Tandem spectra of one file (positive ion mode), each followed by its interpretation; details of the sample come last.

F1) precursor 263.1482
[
1. 263.1521 : 7.6 = C12H23O6+ (precursor)
2. 251.9276 : 8.1
3. 246.1419 : 6.5
4. 245.1395 : 28.6 = C12H21O5+ loss of H2O
5. 228.1304 : 7.4
6. 227.1878 : 5.8
7. 227.1279 : 30.4 = C12H19O4+ loss of 2 H2O
8. 221.1263 : 7.6
9. 217.0702 : 6.7
10. 213.8868 : 7.6
11. 189.1112 : 12.2 = C9H17O4+ loss of C3H6O2
12. 181.0526 : 6.7
13. 171.0973 : 15.7
14. 157.0868 : 6.9 = C8H13O3+
15. 154.0936 : 5.8
16. 125.0955 : 6.7 = C8H13O+
17. 114.9227 : 6.2
18. 114.0648 : 22.6
19. 113.1030 : 6.2
20. 113.0604 : 100.0 = C6H9O2+
21. 107.0843 : 6.5 = C8H11+
22. 97.0996 : 8.1 = C7H13+
]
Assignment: C12H23O6+; most likely C12H22O6 as [M+H]+. No structure assigned. Confidence 0.94. RT = 3.0 min.
Chance of each structure for C12H22O6 [M+H]+: C=C(C)C(=O)OCCOCCOCCOCCO 15%; CC(=O)CCCC(=O)OCCOCCOCCO (in silico) 4%; CC=CC(=O)OCCOCCOCCOCCO 4%; O=C(OCCOCCOCCOCCO)C1CC1 (in silico) 3%; not listed 74%

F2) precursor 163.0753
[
1. 163.0766 : 100.0 = C10H11O2+ (precursor)
2. 105.0350 : 45.8 = C7H5O+ loss of C3H6O
3. 84.9594 : 30.0
]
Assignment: The ion is C10H11O2+. Confidence 0.99. RT = 6.1 min.
Chance of each structure for C10H12O3 [M+H-H2O]+: 2-hydroxypropyl benzoate, CC(O)COC(=O)c1ccccc1 6%; 3-hydroxypropyl benzoate, O=C(OCCCO)c1ccccc1 4%; not listed 90%

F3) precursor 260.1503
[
1. 243.1149 : 14.4
2. 201.0828 : 12.0
3. 141.0876 : 11.0
4. 114.0660 : 9.1
5. 113.0603 : 100.0 = C6H9O2+
]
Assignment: C12H22NO5+; most likely C12H18O5 as [M+NH4]+. No structure assigned. Confidence 0.97. RT = 4.5 min.
Chance of each structure for C12H18O5 [M+NH4]+: C=C(C)C(=O)OCCOCCOC(=O)C(=C)C 13%; not listed 87%

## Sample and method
Mass spectrometer: maXis
Study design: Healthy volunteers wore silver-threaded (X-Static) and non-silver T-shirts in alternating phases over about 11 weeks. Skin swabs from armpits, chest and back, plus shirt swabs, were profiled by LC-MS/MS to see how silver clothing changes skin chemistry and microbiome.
Run type: blank
Method: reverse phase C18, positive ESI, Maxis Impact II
Study: Lululemon clothes study
